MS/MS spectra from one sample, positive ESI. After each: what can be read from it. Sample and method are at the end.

{"spectrum": "F1", "precursor_mz": 594.3846, "charge": "1+", "peaks": {"58.0654": [22, "C3H8N+"], "100.1120": [16, "C6H14N+"], "114.0549": [56, "C5H8NO2+"], "157.0970": [32, "C7H13N2O2+"], "194.1175": [100, "C11H16NO2+"], "439.2907": [32, "C22H39N4O5+"], "453.3066": [45, "C23H41N4O5+"], "467.2857": [27, "C23H39N4O6+"], "481.3012": [40, "C24H41N4O6+"], "594.3853": [51, "C30H52N5O7+ (precursor)"]}}
Likely formula C30H51N5O7 ([M+H]+, ion C30H52N5O7+). Likely class: Peptidomimetics. (p = 0.99). It comes off at 369 s.
Ranked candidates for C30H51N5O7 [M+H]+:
Destruxin B, CCC(C)C1N=C(O)C2CCCN2C(=O)C(CC(C)C)OC(=O)CCN=C(O)C(C)N(C)C(=O)C(C(C)C)N(C)C1=O, p=0.10
Bursaphelocide-B, CCC(C)C1N=C(O)C2CCCN2C(=O)C(C(C)CC)OC(=O)CCN=C(O)C(C)N(C)C(=O)C(C(C)C)N(C)C1=O, p=0.05
none of these, p=0.85

{"spectrum": "F2", "precursor_mz": 316.3206, "charge": "1+", "peaks": {"57.0701": [5, "C4H9+"], "60.0446": 1, "70.0652": 3, "71.0855": [4, "C5H11+"], "72.0444": 3, "85.1011": [2, "C6H13+"], "88.0756": 11, "106.0862": 24, "298.3095": 1, "316.3205": [100, "C19H42NO2+ (precursor)"]}}
Composition C19H42NO2+; not identified further. (p = 1.00). It comes off at 367 s.

{"spectrum": "F3", "precursor_mz": 636.4318, "charge": "1+", "peaks": {"100.1120": [100, "C6H14N+"], "194.1175": [73, "C11H16NO2+"], "212.1280": [38, "C11H18NO3+"], "255.1701": [29, "C13H23N2O3+"], "283.1650": [36, "C14H23N2O4+"], "368.2538": [82, "C19H34N3O4+"], "396.2487": [45, "C20H34N3O5+"], "481.3379": [36, "C25H45N4O5+"], "608.4375": [35, "C32H58N5O6+ loss of CO"], "636.4319": [61, "C33H58N5O7+ (precursor)"]}}
Likely formula C33H57N5O7 ([M+H]+, ion C33H58N5O7+). Likely class: Peptidomimetics. (p = 1.00). It comes off at 370 s.

{"spectrum": "F4", "precursor_mz": 542.3212, "charge": "1+", "peaks": {"69.0699": [6, "C5H9+"], "81.0699": [9, "C6H9+"], "86.0964": [33, "C5H12N+"], "95.0855": [8, "C7H11+"], "146.9817": [100, "C2H5NaO4P+"], "337.2734": [29, "C21H37O3+"], "359.2553": [6, "C21H36NaO3+"], "483.2477": [48, "C23H41NaO7P+ loss of C3H9N"], "484.2512": 7, "542.3216": [32, "C26H50NNaO7P+ (precursor)"]}}
Likely formula C26H50NO7P ([M+Na]+, ion C26H50NNaO7P+). Likely class: Glycerophospholipids. (p = 0.97). It comes off at 368 s.

{"spectrum": "F5", "precursor_mz": 294.2791, "charge": "1+", "peaks": {"67.0543": [10, "C5H7+"], "69.0699": [16, "C5H9+"], "81.0699": [18, "C6H9+"], "83.0855": [12, "C6H11+"], "86.0600": [73, "C4H8NO+"], "95.0855": [21, "C7H11+"], "97.1011": [8, "C7H13+"], "109.1011": [12, "C8H13+"], "264.2684": [10, "C18H34N+ loss of CH2O"], "294.2788": [100, "C19H36NO+ (precursor)"]}}
Composition C19H36NO+; not identified further. (p = 0.99). It comes off at 366 s.

{"spectrum": "F6", "precursor_mz": 397.3098, "charge": "1+", "peaks": {"69.0700": [22, "C5H9+"], "109.1012": [12, "C8H13+"], "147.1167": [18, "C11H15+"], "157.1011": [12, "C12H13+"], "159.1167": [12, "C12H15+"], "215.1794": [15, "C16H23+"], "253.1949": [100, "C19H25+"], "254.1984": 12, "283.2418": [12, "C21H31+"], "397.3098": [45, "C27H41O2+ (precursor)"]}}
Composition C27H41O2+; not identified further. (p = 1.00). It comes off at 367 s.

{"spectrum": "F7", "precursor_mz": 371.2941, "charge": "1+", "peaks": {"81.0699": [39, "C6H9+"], "95.0855": [47, "C7H11+"], "107.0855": [39, "C8H11+"], "109.1012": [40, "C8H13+"], "119.0855": [46, "C9H11+"], "121.1011": [34, "C9H13+"], "135.1168": [30, "C10H15+"], "149.1324": [30, "C11H17+"], "353.2836": [62, "C25H37O+ loss of H2O"], "371.2947": [100, "C25H39O2+ (precursor)"]}}
Composition C25H39O2+; not identified further. (p = 1.00). It comes off at 369 s.

{"spectrum": "F8", "precursor_mz": 622.4164, "charge": "1+", "peaks": {"58.0654": [25, "C3H8N+"], "100.1120": [26, "C6H14N+"], "114.0549": [54, "C5H8NO2+"], "128.0705": [21, "C6H10NO2+"], "157.0970": [42, "C7H13N2O2+"], "194.1174": [42, "C11H16NO2+"], "208.1331": [100, "C12H18NO2+"], "467.3230": [89, "C24H43N4O5+"], "495.3177": [82, "C25H43N4O6+"], "622.4163": [57, "C32H56N5O7+ (precursor)"]}}
Composition C32H56N5O7+; not identified further. Likely class: Peptidomimetics. (p = 1.00). It comes off at 368 s.

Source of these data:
Organism or sample type: Alternaria
Instrument: Q Exactive
Study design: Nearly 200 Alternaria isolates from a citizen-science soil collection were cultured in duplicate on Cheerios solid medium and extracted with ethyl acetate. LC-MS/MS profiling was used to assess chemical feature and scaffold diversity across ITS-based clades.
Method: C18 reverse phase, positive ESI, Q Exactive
Extract: ethyl acetate
Material: fungal culture extract
Time: 3 weeks
Title: Chemical and Genetic Fungal Diversity
